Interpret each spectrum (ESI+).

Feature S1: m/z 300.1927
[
58.066,43
70.065,1000 (C4H8N+)
72.081,41 (C4H10N+)
84.044,31 (C4H6NO+)
84.081,36 (C5H10N+)
86.096,468 (C5H12N+)
116.071,253 (C5H10NO2+)
132.102,41 (C6H14NO2+)
139.039,122
141.055,39
141.102,243 (C7H13N2O+)
144.066,168
157.134,165
169.097,219 (C8H13N2O2+)
183.150,34 (C10H19N2O+)
185.129,33
187.108,463 (C8H15N2O3+)
203.139,40
215.102,99
229.155,237 (C11H21N2O3+)
300.191,148 (C14H26N3O4+ precursor)
]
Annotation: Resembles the [M+H]+ spectrum of diprotin A (CCC(C)C(N)C(=O)N1CCCC1C(=O)NC(C(=O)O)C(C)CC, m/z 342.2387); the precursor differs by -C3H6. So [M+H]+ of C14H25N3O4. The link is tentative. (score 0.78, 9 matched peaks). Observed at 90 s.

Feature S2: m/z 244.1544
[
60.081,57 (C3H10N+)
70.065,34
83.049,262 (C5H7O+)
85.029,1000 (C4H5O2+)
91.054,118
92.058,37
101.060,101 (C5H9O2+)
142.086,44
185.081,375 (C9H13O4+)
244.154,298 (C12H22NO4+ precursor)
]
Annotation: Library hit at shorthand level: CAR 5:1 | C12H22NO4 | [M]+. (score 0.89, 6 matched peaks). Observed at 96 s.

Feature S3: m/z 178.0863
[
60.045,1000 (C2H6NO+)
91.054,418 (C7H7+)
105.070,75 (C8H9+)
132.081,240 (C9H10N+)
133.065,54 (C9H9O+)
178.086,89 (C10H12NO2+ precursor)
]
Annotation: The ion is C10H12NO2+. Observed at 97 s.
Structure candidates for C10H11NO2 [M+H]+, most likely first: benzylpenilloaldehyde, O=CCNC(=O)Cc1ccccc1 8%; N-formyl-N-methyl-2-phenylacetamide, CN(C=O)C(=O)Cc1ccccc1 4%; not listed 88%

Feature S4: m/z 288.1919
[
70.065,36
86.097,368 (C5H12N+)
91.054,137 (C7H7+)
104.070,61 (C4H10NO2+)
110.071,1000 (C5H8N3+)
123.053,53
157.134,272 (C8H17N2O+)
170.092,441 (C7H12N3O2+)
175.120,48
185.128,82 (C9H17N2O2+)
228.113,259
256.108,46
271.076,97
]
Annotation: Likely formula C13H25N3O4 ([M+H]+, ion C13H26N3O4+). Observed at 103 s.

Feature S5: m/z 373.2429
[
70.065,130 (C4H8N+)
72.081,218 (C4H10N+)
84.045,130 (C4H6NO+)
84.081,131 (C5H10N+)
86.097,480 (C5H12N+)
91.054,206 (C7H7+)
95.050,33
101.071,50 (C4H9N2O+)
111.044,41 (C6H7O2+)
111.055,32
112.087,40 (C5H10N3+)
116.071,121 (C5H10NO2+)
129.102,213 (C6H13N2O+)
144.066,797 (C6H10NO3+)
161.092,1000 (C6H13N2O3+)
173.092,184 (C7H13N2O3+)
173.129,87 (C8H17N2O2+)
183.124,61 (C8H15N4O+)
185.165,250 (C10H21N2O+)
213.160,55 (C11H21N2O2+)
]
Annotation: Likely formula C17H32N4O5 ([M+H]+, ion C17H33N4O5+). Observed at 104 s.

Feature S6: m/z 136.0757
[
91.054,1000 (C7H7+)
136.076,219 (C8H10NO+ precursor)
]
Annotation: The ion is C8H10NO+. Possibly formed in the source. Observed at 104 s.

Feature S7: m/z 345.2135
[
70.066,59 (C4H8N+)
72.081,148 (C4H10N+)
84.045,55 (C4H6NO+)
86.097,1000 (C5H12N+)
104.071,202 (C4H10NO2+)
116.070,89 (C5H10NO2+)
129.066,61 (C5H9N2O2+)
129.102,72 (C6H13N2O+)
131.118,131 (C6H15N2O+)
141.102,79 (C7H13N2O+)
155.118,87 (C8H15N2O+)
183.113,76 (C9H15N2O2+)
196.144,118 (C10H18N3O+)
197.129,100 (C10H17N2O2+)
200.139,424 (C9H18N3O2+)
208.097,53
214.119,75 (C9H16N3O3+)
214.155,59 (C10H20N3O2+)
215.103,50 (C9H15N2O4+)
225.123,66 (C11H17N2O3+)
228.134,63 (C10H18N3O3+)
242.150,139 (C11H20N3O3+)
]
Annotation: Likely formula C15H28N4O5 ([M+H]+, ion C15H29N4O5+). Observed at 105 s.

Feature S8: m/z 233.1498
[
60.045,379 (C2H6NO+)
70.029,44
72.045,40
74.060,61 (C3H8NO+)
85.040,43
86.097,802 (C5H12N+)
87.055,53 (C3H7N2O+)
145.101,42
146.118,1000 (C7H16NO2+)
159.117,35
173.097,46
173.129,407 (C8H17N2O2+)
187.148,46
201.123,35 (C9H17N2O3+)
215.142,68
233.152,213 (C10H21N2O4+ precursor)
]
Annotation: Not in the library, but it fragments like Ser-Ile (CCC(C)C(NC(=O)C(N)CO)C(=O)O) offset by +14.0157 = +CH2. Likely C10H20N2O4, observed as [M+H]+. Suggests one more CH2 (methylated form or homolog). The formula is firmer than the structure. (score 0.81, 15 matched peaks). Observed at 107 s.

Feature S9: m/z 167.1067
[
56.965,87
69.034,89 (C4H5O+)
79.054,198 (C6H7+)
81.070,111 (C6H9+)
83.049,96 (C5H7O+)
91.054,99 (C7H7+)
93.070,404 (C7H9+)
95.049,108 (C6H7O+)
95.086,120 (C7H11+)
97.065,143 (C6H9O+)
105.070,137 (C8H9+)
107.086,1000 (C8H11+)
109.065,176 (C7H9O+)
111.081,94 (C7H11O+)
121.065,166 (C8H9O+)
121.101,667
123.081,171 (C8H11O+)
125.060,119 (C7H9O2+)
125.096,256 (C8H13O+)
139.076,87 (C8H11O2+)
149.096,346 (C10H13O+)
167.107,738 (C10H15O2+ precursor)
]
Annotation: The ion is C10H15O2+. Observed at 109 s.

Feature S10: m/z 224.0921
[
60.045,413 (C2H6NO+)
88.039,371 (C3H6NO2+)
91.054,765 (C7H7+)
106.050,1000 (C3H8NO3+)
206.081,50 (C11H12NO3+)
]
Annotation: Likely formula C11H13NO4 ([M+H]+, ion C11H14NO4+). Observed at 113 s.
Structure candidates for C11H13NO4 [M+H]+, most likely first: phenylacetylserine, O=C(Cc1ccccc1)NC(CO)C(=O)O 23%; not listed 77%

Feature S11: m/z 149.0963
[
55.018,23 (C3H3O+)
56.965,17
65.039,15 (C5H5+)
69.034,14 (C4H5O+)
79.054,93 (C6H7+)
81.070,18 (C6H9+)
91.054,124 (C7H7+)
93.070,202 (C7H9+)
95.049,25 (C6H7O+)
103.054,27 (C8H7+)
105.034,155 (C7H5O+)
105.070,130 (C8H9+)
107.049,35 (C7H7O+)
107.086,131 (C8H11+)
116.062,32 (C9H8+•)
119.086,16 (C9H11+)
121.028,31
121.065,144 (C8H9O+)
121.101,182
123.081,16 (C8H11O+)
131.086,131
149.096,1000 (C10H13O+ precursor)
]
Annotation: The ion is C10H13O+. Observed at 113 s.

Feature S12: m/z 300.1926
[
70.065,1000 (C4H8N+)
72.081,60 (C4H10N+)
84.045,63 (C4H6NO+)
86.097,673 (C5H12N+)
105.070,63 (C8H9+)
116.071,955 (C5H10NO2+)
132.065,43 (C5H10NO3+)
141.102,55 (C7H13N2O+)
143.118,34
157.134,358 (C8H17N2O+)
159.113,40
169.097,50 (C8H13N2O2+)
183.113,57 (C9H15N2O2+)
183.149,88 (C10H19N2O+)
185.128,108 (C9H17N2O2+)
187.108,828 (C8H15N2O3+)
201.124,43 (C9H17N2O3+)
211.144,54 (C11H19N2O2+)
]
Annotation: Likely formula C14H25N3O4 ([M+H]+, ion C14H26N3O4+). Observed at 114 s.

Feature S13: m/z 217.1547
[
72.081,37
86.097,966 (C5H12N+)
131.086,33
146.118,1000 (C7H16NO2+)
157.101,70
157.134,146 (C8H17N2O+)
159.117,63
175.112,32
199.148,70
217.158,163
]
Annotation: Likely formula C10H20N2O3 ([M+H]+, ion C10H21N2O3+). Observed at 120 s.

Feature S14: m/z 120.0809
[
56.050,22 (C3H6N+)
60.045,10
65.039,36 (C5H5+)
74.060,37
91.054,29 (C7H7+)
92.050,195 (C6H6N+)
93.070,85 (C7H9+)
95.049,12
97.008,17
103.054,309 (C8H7+)
120.081,1000 (C8H10N+ precursor)
]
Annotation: The ion is C8H10N+. Possibly formed in the source. Observed at 121 s.

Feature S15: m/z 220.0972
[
74.024,21
74.060,33 (C3H8NO+)
84.081,21
91.054,366 (C7H7+)
102.055,65 (C4H8NO2+)
105.034,30 (C7H5O+)
120.081,46 (C8H10N+)
144.081,106 (C10H10N+)
168.066,24
174.091,688 (C11H12NO+)
220.097,1000 (C12H14NO3+ precursor)
]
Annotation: The ion is C12H14NO3+. Observed at 121 s.

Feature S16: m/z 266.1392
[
55.055,54 (C4H7+)
56.050,99 (C3H6N+)
60.081,52 (C3H10N+)
72.081,778 (C4H10N+)
73.084,299
85.029,1000 (C4H5O2+)
91.054,58 (C7H7+)
92.058,39
101.071,68
105.034,79 (C7H5O+)
120.081,47 (C8H10N+)
121.084,71
129.066,42
130.050,174 (C5H8NO3+)
131.054,109
147.077,124
148.080,68
166.086,56 (C9H12NO2+)
167.090,101
174.091,33
207.066,168 (C11H11O4+)
266.139,279 (C14H20NO4+ precursor)
]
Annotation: The ion is C14H20NO4+. Observed at 122 s.

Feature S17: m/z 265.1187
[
55.055,65 (C4H7+)
72.081,1000 (C4H10N+)
84.045,38
88.039,31
91.054,119 (C7H7+ benzyl/tropylium)
101.071,156 (C4H9N2O+)
120.081,111 (C8H10N+)
129.066,109 (C5H9N2O2+)
130.050,411 (C5H8NO3+ (*C(CCC(N)=O)C(=O)O))
147.077,308 (C5H11N2O3+ (*NC(CCC(N)=O)C(=O)O))
166.086,150 (C9H12NO2+)
205.098,36
]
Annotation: Phenylacetylglutamine, NC(=O)CCC(NC(=O)Cc1ccccc1)C(=O)O; C13H16N2O4, [M+H]+. No standard was run. Observed at 122 s.
Structure candidates for C13H16N2O4 [M+H]+, most likely first: Phenylacetylglutamine, NC(=O)CCC(NC(=O)Cc1ccccc1)C(=O)O 94%; not listed 6%

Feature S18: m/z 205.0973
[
58.066,720 (C3H8N+)
59.061,88 (C2H7N2+)
81.045,66 (C4H5N2+)
86.097,68
88.039,84 (C3H6NO2+)
91.054,70 (C7H7+)
93.070,48 (C7H9+)
105.070,42 (C8H9+)
107.085,41 (C8H11+)
120.081,52 (C8H10N+)
121.065,105 (C8H9O+)
131.086,60
145.101,107
159.092,520 (C10H11N2+)
159.117,97
163.076,44 (C10H11O2+)
163.112,54
176.071,173 (C10H10NO2+)
177.104,44
177.127,42
187.112,53
205.098,1000 (C11H13N2O2+ precursor)
]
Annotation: The ion is C11H13N2O2+. Observed at 124 s.
Structure candidates for C11H12N2O2 [M+H]+, most likely first: 2-benzyl-4,5-dihydro-1H-imidazole-5-carboxylic acid, O=C(O)C1CN=C(Cc2ccccc2)N1 6%; Tryptophan, NC(Cc1c[nH]c2ccccc12)C(=O)O 4%; not listed 90%

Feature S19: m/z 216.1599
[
86.060,531 (C4H8NO+)
87.044,355 (C4H7O2+)
95.086,96 (C7H11+)
98.060,108 (C5H8NO+)
100.076,33
130.123,159 (C7H16NO+)
146.060,77
170.060,91
180.138,31
188.071,299
198.149,1000 (C11H20NO2+)
206.045,49
216.160,270 (C11H22NO3+ precursor)
]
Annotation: Likely formula C11H21NO3 ([M+H]+, ion C11H22NO3+). Observed at 130 s.

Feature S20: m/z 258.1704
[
60.081,85 (C3H10N+)
85.029,1000 (C4H5O2+)
97.065,75 (C6H9O+)
199.096,167 (C10H15O4+)
258.170,328 (C13H24NO4+ precursor)
]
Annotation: Fragments are those of a acylcarnitine. Mass fits CAR 6:1, C13H23NO4, as [M+H]+. Double-bond position and branching are not determined. Observed at 130 s.

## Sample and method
Source given for the study: environmental samples
Acquired on: Q Exactive
Study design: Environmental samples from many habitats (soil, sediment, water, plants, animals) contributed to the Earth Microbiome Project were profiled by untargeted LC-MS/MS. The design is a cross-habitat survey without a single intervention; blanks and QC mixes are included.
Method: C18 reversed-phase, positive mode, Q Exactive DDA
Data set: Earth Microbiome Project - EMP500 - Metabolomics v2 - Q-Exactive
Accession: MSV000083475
